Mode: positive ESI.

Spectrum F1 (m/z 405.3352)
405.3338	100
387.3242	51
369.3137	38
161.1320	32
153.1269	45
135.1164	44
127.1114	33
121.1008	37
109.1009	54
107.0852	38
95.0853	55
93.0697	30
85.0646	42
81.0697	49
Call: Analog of Panaxadiol (CC1(C)CCCC(C)(C2CCC3(C)C2C(O)CC2C4(C)CCC(O)C(C)(C)C4CCC23C)O1); mass difference -56.0626, -C4H8. 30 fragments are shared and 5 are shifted. That gives C26H44O3 ([M+H]+). Treat the relationship as a lead only. It comes off at 322 s.
Peak assignments: 405.3338 = precursor | 387.3242 = C26H43O2+ (loss of H2O) | 369.3137 = C26H41O+ (loss of 2 H2O) | 161.1320 = C12H17+ | 135.1164 = C10H15+ | 127.1114 = C8H15O+ | 109.1009 = C8H13+ | 107.0852 = C8H11+ | 95.0853 = C7H11+ | 93.0697 = C7H9+ | 81.0697 = C6H9+

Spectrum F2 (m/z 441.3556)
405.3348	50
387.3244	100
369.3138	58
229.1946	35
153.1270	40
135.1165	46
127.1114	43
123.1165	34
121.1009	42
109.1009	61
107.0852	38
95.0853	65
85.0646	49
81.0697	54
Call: Ion C26H49O5+, likely [M+H]+ of C26H48O5; structure open. It comes off at 322 s.
Peak assignments: 405.3348 = C26H45O3+ (loss of 2 H2O) | 387.3244 = C26H43O2+ (loss of 3 H2O) | 369.3138 = C26H41O+ (loss of H8O4) | 229.1946 = C17H25+ | 153.1270 = C10H17O+ | 135.1165 = C10H15+ | 127.1114 = C8H15O+ | 109.1009 = C8H13+ | 107.0852 = C8H11+ | 95.0853 = C7H11+ | 85.0646 = C5H9O+ | 81.0697 = C6H9+

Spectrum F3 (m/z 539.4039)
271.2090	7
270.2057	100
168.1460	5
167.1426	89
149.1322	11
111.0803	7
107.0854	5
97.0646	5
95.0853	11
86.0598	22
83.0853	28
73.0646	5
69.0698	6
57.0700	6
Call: Composition C30H55N2O6+; not identified further. It comes off at 324 s.
Peak assignments: 270.2057 = C15H28NO3+ | 167.1426 = C11H19O+ | 149.1322 = C11H17+ | 111.0803 = C7H11O+ | 107.0854 = C8H11+ | 97.0646 = C6H9O+ | 95.0853 = C7H11+ | 86.0598 = C4H8NO+ | 83.0853 = C6H11+ | 73.0646 = C4H9O+ | 69.0698 = C5H9+ | 57.0700 = C4H9+

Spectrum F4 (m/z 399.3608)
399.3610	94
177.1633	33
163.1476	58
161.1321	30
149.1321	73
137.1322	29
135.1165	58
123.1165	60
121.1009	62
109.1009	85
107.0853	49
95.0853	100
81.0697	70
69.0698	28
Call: Level 3: related to the [M+H-H2O]+ ion of Allobetulin, CC1(C)CCC23CCC4(C)C(CCC5C6(C)CCC(O)C(C)(C)C6CCC54C)C2C1OC3, with -C2H2 (-26.0157 Da). (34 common, 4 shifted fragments) That gives C28H47O+. It comes off at 324 s.
Peak assignments: 399.3610 = precursor | 177.1633 = C13H21+ | 163.1476 = C12H19+ | 161.1321 = C12H17+ | 149.1321 = C11H17+ | 137.1322 = C10H17+ | 135.1165 = C10H15+ | 109.1009 = C8H13+ | 107.0853 = C8H11+ | 95.0853 = C7H11+ | 81.0697 = C6H9+ | 69.0698 = C5H9+

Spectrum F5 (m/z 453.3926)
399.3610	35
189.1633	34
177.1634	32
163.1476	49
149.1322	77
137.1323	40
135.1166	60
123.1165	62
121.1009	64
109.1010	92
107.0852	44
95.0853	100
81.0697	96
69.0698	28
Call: Ion C28H53O4+, likely [M+H]+ of C28H52O4; structure open. Likely class: Prenol lipids. It comes off at 324 s.
Peak assignments: 399.3610 = C28H47O+ (loss of 3 H2O) | 189.1633 = C14H21+ | 177.1634 = C13H21+ | 163.1476 = C12H19+ | 149.1322 = C11H17+ | 137.1323 = C10H17+ | 135.1166 = C10H15+ | 109.1010 = C8H13+ | 107.0852 = C8H11+ | 95.0853 = C7H11+ | 81.0697 = C6H9+ | 69.0698 = C5H9+

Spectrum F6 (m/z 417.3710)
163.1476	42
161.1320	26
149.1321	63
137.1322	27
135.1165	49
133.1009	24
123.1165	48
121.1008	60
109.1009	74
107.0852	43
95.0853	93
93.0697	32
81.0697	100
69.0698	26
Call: Level 3: related to the [M+H]+ ion of Uvaol, CC1CCC2(CO)CCC3(C)C(=CCC4C5(C)CCC(O)C(C)(C)C5CCC43C)C2C1C, with -C2H2 (-26.0157 Da). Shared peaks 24, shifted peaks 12. That gives C28H48O2 ([M+H]+). Likely change: C2H2 fewer. The formula is firmer than the structure. It comes off at 324 s.
Peak assignments: 163.1476 = C12H19+ | 161.1320 = C12H17+ | 149.1321 = C11H17+ | 137.1322 = C10H17+ | 135.1165 = C10H15+ | 133.1009 = C10H13+ | 109.1009 = C8H13+ | 107.0852 = C8H11+ | 95.0853 = C7H11+ | 93.0697 = C7H9+ | 81.0697 = C6H9+ | 69.0698 = C5H9+

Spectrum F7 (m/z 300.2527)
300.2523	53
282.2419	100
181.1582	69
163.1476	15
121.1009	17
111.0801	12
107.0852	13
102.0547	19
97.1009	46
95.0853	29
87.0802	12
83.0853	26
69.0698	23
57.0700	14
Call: Composition C17H34NO3+; not identified further. It comes off at 325 s.
Peak assignments: 300.2523 = precursor | 282.2419 = C17H32NO2+ (loss of H2O) | 181.1582 = C12H21O+ (loss of C5H13NO2) | 163.1476 = C12H19+ (loss of C5H15NO3) | 111.0801 = C7H11O+ (loss of C10H23NO2) | 107.0852 = C8H11+ (loss of C9H23NO3) | 102.0547 = C4H8NO2+ (loss of C13H26O) | 97.1009 = C7H13+ | 95.0853 = C7H11+ | 87.0802 = C5H11O+ | 83.0853 = C6H11+ | 69.0698 = C5H9+ | 57.0700 = C4H9+

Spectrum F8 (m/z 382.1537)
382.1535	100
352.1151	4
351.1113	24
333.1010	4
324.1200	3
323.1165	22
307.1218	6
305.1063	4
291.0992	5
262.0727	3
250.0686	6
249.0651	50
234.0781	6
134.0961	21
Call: Formula C24H19N3O2, ion [M+H]+. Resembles Benzomalvin-A (CN1C(=O)c2ccccc2-n2c(nc3ccccc3c2=O)C1Cc1ccccc1) but not peak for peak; possibly an isomer. Compound class: Pyrimidodiazepines. It comes off at 325 s.
Peak assignments: 382.1535 = precursor | 351.1113 = C23H15N2O2+ (loss of CH5N) | 333.1010 = C23H13N2O+ (loss of CH7NO) | 323.1165 = C22H15N2O+ (loss of C2H5NO) | 307.1218 = C22H15N2+ (loss of C2H5NO2) | 305.1063 = C22H13N2+ (loss of C2H7NO2) | 249.0651 = C15H9N2O2+ (loss of C9H11N) | 234.0781 = C15H10N2O+• | 134.0961 = C9H12N+

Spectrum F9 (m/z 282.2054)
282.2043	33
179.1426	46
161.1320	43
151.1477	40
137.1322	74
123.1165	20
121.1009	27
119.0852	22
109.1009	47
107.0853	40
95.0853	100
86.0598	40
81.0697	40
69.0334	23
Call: Composition C16H28NO3+; not identified further. It comes off at 326 s.
Peak assignments: 282.2043 = precursor | 179.1426 = C12H19O+ (loss of C4H9NO2) | 161.1320 = C12H17+ (loss of C4H11NO3) | 151.1477 = C11H19+ (loss of C5H9NO3) | 137.1322 = C10H17+ (loss of C6H11NO3) | 119.0852 = C9H11+ (loss of C7H17NO3) | 109.1009 = C8H13+ (loss of C8H15NO3) | 107.0853 = C8H11+ (loss of C8H17NO3) | 95.0853 = C7H11+ (loss of C9H17NO3) | 86.0598 = C4H8NO+ (loss of C12H20O2) | 81.0697 = C6H9+ | 69.0334 = C4H5O+

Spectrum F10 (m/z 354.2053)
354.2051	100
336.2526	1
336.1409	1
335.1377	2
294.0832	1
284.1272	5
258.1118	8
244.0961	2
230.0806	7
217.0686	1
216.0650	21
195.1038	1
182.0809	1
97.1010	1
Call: Level 3: C22H27NO3 | [M+H]+ | CC1CC(C)C2c3c(c(-c4ccc(O)cc4)c[nH]c3=O)OC(C)C2(C)C1 or isomer. Class: Pyranopyridines. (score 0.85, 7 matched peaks). It comes off at 326 s.
Peak assignments: 354.2051 = precursor | 284.1272 = C17H18NO3+ (loss of C5H10) | 258.1118 = C15H16NO3+ (loss of C7H12) | 244.0961 = C14H14NO3+ (loss of C8H14) | 230.0806 = C13H12NO3+ (loss of C9H16) | 216.0650 = C12H10NO3+ (loss of C10H18)

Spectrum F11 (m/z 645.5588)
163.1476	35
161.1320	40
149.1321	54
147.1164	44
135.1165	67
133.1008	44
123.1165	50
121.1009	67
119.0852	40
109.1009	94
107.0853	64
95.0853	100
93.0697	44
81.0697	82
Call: Level 4: C45H73O2+. It comes off at 327 s.
Peak assignments: 163.1476 = C12H19+ | 161.1320 = C12H17+ | 149.1321 = C11H17+ | 147.1164 = C11H15+ | 135.1165 = C10H15+ | 133.1008 = C10H13+ | 119.0852 = C9H11+ | 109.1009 = C8H13+ | 107.0853 = C8H11+ | 95.0853 = C7H11+ | 93.0697 = C7H9+ | 81.0697 = C6H9+

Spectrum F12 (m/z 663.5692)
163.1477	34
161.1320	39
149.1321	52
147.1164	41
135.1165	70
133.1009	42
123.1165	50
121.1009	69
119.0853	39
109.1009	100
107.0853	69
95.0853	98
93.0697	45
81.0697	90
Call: Ion formula probably C45H75O3+. It comes off at 328 s.
Peak assignments: 163.1477 = C12H19+ | 161.1320 = C12H17+ | 149.1321 = C11H17+ | 147.1164 = C11H15+ | 135.1165 = C10H15+ | 133.1009 = C10H13+ | 119.0853 = C9H11+ | 109.1009 = C8H13+ | 107.0853 = C8H11+ | 95.0853 = C7H11+ | 93.0697 = C7H9+ | 81.0697 = C6H9+

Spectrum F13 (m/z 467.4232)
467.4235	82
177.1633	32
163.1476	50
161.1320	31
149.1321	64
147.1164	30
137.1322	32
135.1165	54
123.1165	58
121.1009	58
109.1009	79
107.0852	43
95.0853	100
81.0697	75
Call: Composition C33H55O+; not identified further. Likely class: Prenol lipids. It comes off at 328 s.
Peak assignments: 467.4235 = precursor | 177.1633 = C13H21+ | 163.1476 = C12H19+ | 161.1320 = C12H17+ | 149.1321 = C11H17+ | 147.1164 = C11H15+ | 137.1322 = C10H17+ | 135.1165 = C10H15+ | 109.1009 = C8H13+ | 107.0852 = C8H11+ | 95.0853 = C7H11+ | 81.0697 = C6H9+

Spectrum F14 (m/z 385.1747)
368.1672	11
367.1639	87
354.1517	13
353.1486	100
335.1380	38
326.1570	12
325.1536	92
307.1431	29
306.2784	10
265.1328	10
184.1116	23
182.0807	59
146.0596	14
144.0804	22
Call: Ion C21H25N2O5+, likely [M+H]+ of C21H24N2O5; structure open. It comes off at 329 s.
Peak assignments: 367.1639 = C21H23N2O4+ (loss of H2O) | 353.1486 = C20H21N2O4+ (loss of CH4O) | 335.1380 = C20H19N2O3+ (loss of CH6O2) | 325.1536 = C19H21N2O3+ (loss of C2H4O2) | 307.1431 = C19H19N2O2+ (loss of C2H6O3) | 265.1328 = C17H17N2O+ (loss of C4H8O4) | 184.1116 = C13H14N+ | 182.0807 = C9H12NO3+ | 146.0596 = C9H8NO+ | 144.0804 = C10H10N+

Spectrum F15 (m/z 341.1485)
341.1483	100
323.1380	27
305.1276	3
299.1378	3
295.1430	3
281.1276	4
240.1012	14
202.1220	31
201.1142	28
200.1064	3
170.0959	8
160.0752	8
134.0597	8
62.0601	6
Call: Composition C19H21N2O4+; not identified further. It comes off at 330 s.
Peak assignments: 341.1483 = precursor | 323.1380 = C19H19N2O3+ (loss of H2O) | 305.1276 = C19H17N2O2+ (loss of 2 H2O) | 299.1378 = C17H19N2O3+ (loss of C2H2O) | 295.1430 = C18H19N2O2+ (loss of CH2O2) | 281.1276 = C17H17N2O2+ (loss of C2H4O2) | 240.1012 = C15H14NO2+ (loss of C4H7NO2) | 202.1220 = C13H16NO+ (loss of C6H5NO3) | 201.1142 = C13H15NO+• | 200.1064 = C13H14NO+ (loss of C6H7NO3) | 170.0959 = C12H12N+ (loss of C7H9NO4) | 160.0752 = C10H10NO+ (loss of C9H11NO3) | 134.0597 = C8H8NO+ | 62.0601 = C2H8NO+

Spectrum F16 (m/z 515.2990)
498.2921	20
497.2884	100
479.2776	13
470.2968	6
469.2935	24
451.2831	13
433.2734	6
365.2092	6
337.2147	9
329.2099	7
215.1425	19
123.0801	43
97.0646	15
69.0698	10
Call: Composition C30H43O7+; not identified further. It comes off at 330 s.
Peak assignments: 497.2884 = C30H41O6+ (loss of H2O) | 479.2776 = C30H39O5+ (loss of 2 H2O) | 469.2935 = C29H41O5+ (loss of CH2O2) | 451.2831 = C29H39O4+ (loss of CH2O2 + H2O) | 433.2734 = C29H37O3+ (loss of CH6O4) | 365.2092 = C24H29O3+ (loss of C6H14O4) | 337.2147 = C23H29O2+ (loss of C7H14O5) | 329.2099 = C21H29O3+ (loss of C9H14O4) | 215.1425 = C15H19O+ | 123.0801 = C8H11O+ | 97.0646 = C6H9O+ | 69.0698 = C5H9+

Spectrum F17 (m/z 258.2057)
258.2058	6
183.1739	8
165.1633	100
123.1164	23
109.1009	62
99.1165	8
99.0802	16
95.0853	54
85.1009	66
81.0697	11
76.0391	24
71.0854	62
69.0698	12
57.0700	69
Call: Ion C14H28NO3+, likely [M+H]+ of C14H27NO3; structure open. It comes off at 336 s.
Peak assignments: 258.2058 = precursor | 183.1739 = C12H23O+ (loss of C2H5NO2) | 165.1633 = C12H21+ (loss of C2H7NO3) | 109.1009 = C8H13+ (loss of C6H15NO3) | 99.1165 = C7H15+ (loss of C7H13NO3) | 99.0802 = C6H11O+ (loss of C8H17NO2) | 95.0853 = C7H11+ (loss of C7H17NO3) | 85.1009 = C6H13+ (loss of C8H15NO3) | 81.0697 = C6H9+ (loss of C8H19NO3) | 76.0391 = C2H6NO2+ (loss of C12H22O) | 71.0854 = C5H11+ (loss of C9H17NO3) | 69.0698 = C5H9+ (loss of C9H19NO3) | 57.0700 = C4H9+

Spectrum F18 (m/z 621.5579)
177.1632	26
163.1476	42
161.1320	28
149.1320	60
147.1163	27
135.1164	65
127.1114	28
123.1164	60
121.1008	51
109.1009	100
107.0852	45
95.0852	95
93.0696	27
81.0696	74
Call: Precursor ion composition C43H73O2+; no structure assigned. It comes off at 344 s.
Peak assignments: 177.1632 = C13H21+ | 163.1476 = C12H19+ | 161.1320 = C12H17+ | 149.1320 = C11H17+ | 147.1163 = C11H15+ | 135.1164 = C10H15+ | 127.1114 = C8H15O+ | 109.1009 = C8H13+ | 107.0852 = C8H11+ | 95.0852 = C7H11+ | 93.0696 = C7H9+ | 81.0696 = C6H9+

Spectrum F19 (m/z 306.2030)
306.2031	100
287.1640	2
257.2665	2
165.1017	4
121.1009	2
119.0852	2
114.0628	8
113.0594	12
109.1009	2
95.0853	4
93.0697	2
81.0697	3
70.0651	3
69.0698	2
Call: Composition C16H29NNaO3+; not identified further. This ion alone may not settle the call. It comes off at 347 s.
Peak assignments: 306.2031 = precursor | 119.0852 = C9H11+ (loss of C7H18NNaO3) | 113.0594 = C6H9O2+ (loss of C10H20NNaO) | 109.1009 = C8H13+ (loss of C8H16NNaO3) | 95.0853 = C7H11+ | 93.0697 = C7H9+ | 81.0697 = C6H9+ | 70.0651 = C4H8N+ | 69.0698 = C5H9+

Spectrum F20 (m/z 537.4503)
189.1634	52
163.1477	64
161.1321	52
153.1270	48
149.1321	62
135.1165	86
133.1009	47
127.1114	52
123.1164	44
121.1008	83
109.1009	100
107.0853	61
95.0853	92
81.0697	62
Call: Ion formula probably C33H61O5+. This ion alone may not settle the call. It comes off at 347 s.
Peak assignments: 189.1634 = C14H21+ | 163.1477 = C12H19+ | 161.1321 = C12H17+ | 153.1270 = C10H17O+ | 149.1321 = C11H17+ | 135.1165 = C10H15+ | 133.1009 = C10H13+ | 127.1114 = C8H15O+ | 109.1009 = C8H13+ | 107.0853 = C8H11+ | 95.0853 = C7H11+ | 81.0697 = C6H9+

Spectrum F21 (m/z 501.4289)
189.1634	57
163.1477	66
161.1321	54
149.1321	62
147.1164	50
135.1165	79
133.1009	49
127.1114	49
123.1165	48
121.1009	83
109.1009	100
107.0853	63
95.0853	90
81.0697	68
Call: Level 3: related to the [M+H]+ ion of Uvaol, CC1CCC2(CO)CCC3(C)C(=CCC4C5(C)CCC(O)C(C)(C)C5CCC43C)C2C1C, with +C3H6O (+58.0419 Da). (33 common, 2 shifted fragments) Likely C33H56O3, observed as [M+H]+. Treat the relationship as a lead only. It comes off at 348 s.
Peak assignments: 189.1634 = C14H21+ | 163.1477 = C12H19+ | 161.1321 = C12H17+ | 149.1321 = C11H17+ | 147.1164 = C11H15+ | 135.1165 = C10H15+ | 133.1009 = C10H13+ | 127.1114 = C8H15O+ | 109.1009 = C8H13+ | 107.0853 = C8H11+ | 95.0853 = C7H11+ | 81.0697 = C6H9+

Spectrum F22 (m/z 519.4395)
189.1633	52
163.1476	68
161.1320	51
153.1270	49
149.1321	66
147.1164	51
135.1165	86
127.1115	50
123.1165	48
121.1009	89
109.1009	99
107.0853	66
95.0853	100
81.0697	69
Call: Level 3: related to the [M+H]+ ion of Panaxadiol, CC1(C)CCCC(C)(C2CCC3(C)C2C(O)CC2C4(C)CCC(O)C(C)(C)C4CCC23C)O1, with +C3H6O (+58.0419 Da). (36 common, 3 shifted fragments) So [M+H]+ of C33H58O4. The scaffold is a hypothesis. It comes off at 348 s.
Peak assignments: 189.1633 = C14H21+ | 163.1476 = C12H19+ | 161.1320 = C12H17+ | 153.1270 = C10H17O+ | 149.1321 = C11H17+ | 147.1164 = C11H15+ | 135.1165 = C10H15+ | 127.1115 = C8H15O+ | 109.1009 = C8H13+ | 107.0853 = C8H11+ | 95.0853 = C7H11+ | 81.0697 = C6H9+

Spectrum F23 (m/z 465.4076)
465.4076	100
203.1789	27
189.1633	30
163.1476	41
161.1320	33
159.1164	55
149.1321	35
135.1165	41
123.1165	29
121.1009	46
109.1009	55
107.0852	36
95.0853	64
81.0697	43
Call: Composition C33H53O+; not identified further. This ion alone may not settle the call. It comes off at 348 s.
Peak assignments: 465.4076 = precursor | 203.1789 = C15H23+ | 189.1633 = C14H21+ | 163.1476 = C12H19+ | 161.1320 = C12H17+ | 159.1164 = C12H15+ | 149.1321 = C11H17+ | 135.1165 = C10H15+ | 109.1009 = C8H13+ | 107.0852 = C8H11+ | 95.0853 = C7H11+ | 81.0697 = C6H9+

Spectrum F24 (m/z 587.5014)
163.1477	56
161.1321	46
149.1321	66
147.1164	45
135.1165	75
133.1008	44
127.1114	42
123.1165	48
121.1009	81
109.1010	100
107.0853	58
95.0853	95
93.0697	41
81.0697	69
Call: Ion formula probably C38H67O4+. It comes off at 349 s.
Peak assignments: 163.1477 = C12H19+ | 161.1321 = C12H17+ | 149.1321 = C11H17+ | 147.1164 = C11H15+ | 135.1165 = C10H15+ | 133.1008 = C10H13+ | 127.1114 = C8H15O+ | 109.1010 = C8H13+ | 107.0853 = C8H11+ | 95.0853 = C7H11+ | 93.0697 = C7H9+ | 81.0697 = C6H9+

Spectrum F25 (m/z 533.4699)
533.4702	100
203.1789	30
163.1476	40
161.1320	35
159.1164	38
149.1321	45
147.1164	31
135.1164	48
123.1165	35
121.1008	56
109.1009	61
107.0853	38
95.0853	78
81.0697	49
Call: The ion is best explained as C38H61O+. It comes off at 350 s.
Peak assignments: 533.4702 = precursor | 203.1789 = C15H23+ | 163.1476 = C12H19+ | 161.1320 = C12H17+ | 159.1164 = C12H15+ | 149.1321 = C11H17+ | 147.1164 = C11H15+ | 135.1164 = C10H15+ | 109.1009 = C8H13+ | 107.0853 = C8H11+ | 95.0853 = C7H11+ | 81.0697 = C6H9+

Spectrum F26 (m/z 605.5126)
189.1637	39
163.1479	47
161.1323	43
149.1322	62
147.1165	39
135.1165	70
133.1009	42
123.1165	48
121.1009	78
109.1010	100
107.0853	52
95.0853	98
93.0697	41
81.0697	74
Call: Ion formula probably C38H69O5+. It comes off at 350 s.
Peak assignments: 189.1637 = C14H21+ | 163.1479 = C12H19+ | 161.1323 = C12H17+ | 149.1322 = C11H17+ | 147.1165 = C11H15+ | 135.1165 = C10H15+ | 133.1009 = C10H13+ | 109.1010 = C8H13+ | 107.0853 = C8H11+ | 95.0853 = C7H11+ | 93.0697 = C7H9+ | 81.0697 = C6H9+

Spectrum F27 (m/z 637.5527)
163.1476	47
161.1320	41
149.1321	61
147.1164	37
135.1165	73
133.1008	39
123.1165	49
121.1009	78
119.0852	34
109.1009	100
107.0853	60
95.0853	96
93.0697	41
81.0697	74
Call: Ion C43H73O3+; neutral C43H72O3, RDBE 8; structure open. It comes off at 351 s.
Peak assignments: 163.1476 = C12H19+ | 161.1320 = C12H17+ | 149.1321 = C11H17+ | 147.1164 = C11H15+ | 135.1165 = C10H15+ | 133.1008 = C10H13+ | 119.0852 = C9H11+ | 109.1009 = C8H13+ | 107.0853 = C8H11+ | 95.0853 = C7H11+ | 93.0697 = C7H9+ | 81.0697 = C6H9+

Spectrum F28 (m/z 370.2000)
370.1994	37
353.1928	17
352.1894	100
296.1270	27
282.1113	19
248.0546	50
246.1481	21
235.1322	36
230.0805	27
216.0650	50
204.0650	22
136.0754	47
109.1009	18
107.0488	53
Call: Composition C22H28NO4+; not identified further. It comes off at 352 s.
Peak assignments: 370.1994 = precursor | 352.1894 = C22H26NO3+ (loss of H2O) | 296.1270 = C18H18NO3+ (loss of C4H10O) | 282.1113 = C17H16NO3+ (loss of C5H12O) | 246.1481 = C15H20NO2+ (loss of C7H8O2) | 235.1322 = C14H19O3+ (loss of C8H9NO) | 230.0805 = C13H12NO3+ (loss of C9H16O) | 216.0650 = C12H10NO3+ (loss of C10H18O) | 204.0650 = C11H10NO3+ (loss of C11H18O) | 136.0754 = C8H10NO+ | 109.1009 = C8H13+ | 107.0488 = C7H7O+

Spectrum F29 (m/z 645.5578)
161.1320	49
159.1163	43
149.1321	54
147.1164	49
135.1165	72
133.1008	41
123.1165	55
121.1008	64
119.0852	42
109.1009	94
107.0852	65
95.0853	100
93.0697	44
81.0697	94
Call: Precursor ion composition C45H73O2+; no structure assigned. It comes off at 353 s.
Peak assignments: 161.1320 = C12H17+ | 159.1163 = C12H15+ | 149.1321 = C11H17+ | 147.1164 = C11H15+ | 135.1165 = C10H15+ | 133.1008 = C10H13+ | 119.0852 = C9H11+ | 109.1009 = C8H13+ | 107.0852 = C8H11+ | 95.0853 = C7H11+ | 93.0697 = C7H9+ | 81.0697 = C6H9+

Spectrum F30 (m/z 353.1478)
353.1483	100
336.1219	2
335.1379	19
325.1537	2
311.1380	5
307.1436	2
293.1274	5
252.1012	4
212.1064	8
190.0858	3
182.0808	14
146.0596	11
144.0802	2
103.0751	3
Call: Ion C20H21N2O4+, likely [M+H]+ of C20H20N2O4; structure open. It comes off at 354 s.
Structure candidates for C20H20N2O4 [M+H]+, most likely first: 0.13 CC(=O)C1=C(O)C2C3C4C(=O)Nc5cccc(c54)CC3C(C)(C)N2C1=O (in silico) | 0.87 something else
Peak assignments: 353.1483 = precursor | 336.1219 = C20H18NO4+ (loss of NH3) | 335.1379 = C20H19N2O3+ (loss of H2O) | 325.1537 = C19H21N2O3+ (loss of CO) | 311.1380 = C18H19N2O3+ (loss of C2H2O) | 307.1436 = C19H19N2O2+ (loss of CH2O2) | 293.1274 = C18H17N2O2+ (loss of C2H4O2) | 252.1012 = C16H14NO2+ (loss of C4H7NO2) | 212.1064 = C14H14NO+ (loss of C6H7NO3) | 190.0858 = C11H12NO2+ (loss of C9H9NO2) | 182.0808 = C9H12NO3+ (loss of C11H9NO) | 146.0596 = C9H8NO+ | 144.0802 = C10H10N+ | 103.0751 = C5H11O2+

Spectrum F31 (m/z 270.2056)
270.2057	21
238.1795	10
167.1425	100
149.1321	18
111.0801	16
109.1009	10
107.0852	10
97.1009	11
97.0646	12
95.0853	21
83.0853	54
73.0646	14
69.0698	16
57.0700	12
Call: Composition C15H28NO3+; not identified further. It comes off at 356 s.
Peak assignments: 270.2057 = precursor | 238.1795 = C14H24NO2+ (loss of CH4O) | 167.1425 = C11H19O+ (loss of C4H9NO2) | 149.1321 = C11H17+ (loss of C4H11NO3) | 111.0801 = C7H11O+ (loss of C8H17NO2) | 109.1009 = C8H13+ (loss of C7H15NO3) | 107.0852 = C8H11+ (loss of C7H17NO3) | 97.1009 = C7H13+ (loss of C8H15NO3) | 97.0646 = C6H9O+ (loss of C9H19NO2) | 95.0853 = C7H11+ (loss of C8H17NO3) | 83.0853 = C6H11+ (loss of C9H17NO3) | 73.0646 = C4H9O+ (loss of C11H19NO2) | 69.0698 = C5H9+ | 57.0700 = C4H9+

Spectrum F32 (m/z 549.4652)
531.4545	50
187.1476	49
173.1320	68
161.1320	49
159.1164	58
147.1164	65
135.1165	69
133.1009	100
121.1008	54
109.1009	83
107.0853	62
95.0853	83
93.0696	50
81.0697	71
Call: The ion is best explained as C38H61O2+. It comes off at 357 s.
Peak assignments: 531.4545 = C38H59O+ (loss of H2O) | 187.1476 = C14H19+ | 173.1320 = C13H17+ | 161.1320 = C12H17+ | 159.1164 = C12H15+ | 147.1164 = C11H15+ | 135.1165 = C10H15+ | 133.1009 = C10H13+ | 109.1009 = C8H13+ | 107.0853 = C8H11+ | 95.0853 = C7H11+ | 93.0696 = C7H9+ | 81.0697 = C6H9+

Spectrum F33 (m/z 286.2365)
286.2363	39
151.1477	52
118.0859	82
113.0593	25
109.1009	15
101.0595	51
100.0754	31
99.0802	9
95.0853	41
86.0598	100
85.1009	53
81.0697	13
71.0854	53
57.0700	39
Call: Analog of Val-C9:0 (CCCCCCCCC(=O)NC(C(=O)O)C(C)C); mass difference +28.0313, +C2H4. (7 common, 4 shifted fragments) Formula C16H31NO3, [M+H]+. The formula is firmer than the structure. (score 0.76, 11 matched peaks). It comes off at 358 s.
Peak assignments: 286.2363 = precursor | 151.1477 = C11H19+ (loss of C5H13NO3) | 118.0859 = C5H12NO2+ (loss of C11H20O) | 109.1009 = C8H13+ (loss of C8H19NO3) | 101.0595 = C5H9O2+ (loss of C11H23NO) | 100.0754 = C5H10NO+ (loss of C11H22O2) | 95.0853 = C7H11+ (loss of C9H21NO3) | 86.0598 = C4H8NO+ | 85.1009 = C6H13+ | 81.0697 = C6H9+ | 71.0854 = C5H11+ | 57.0700 = C4H9+

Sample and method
Organism: Alternaria
Mass spectrometer: Q Exactive
This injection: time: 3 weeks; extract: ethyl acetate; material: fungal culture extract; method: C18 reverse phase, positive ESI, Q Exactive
Data set: Chemical and Genetic Fungal Diversity
Accession: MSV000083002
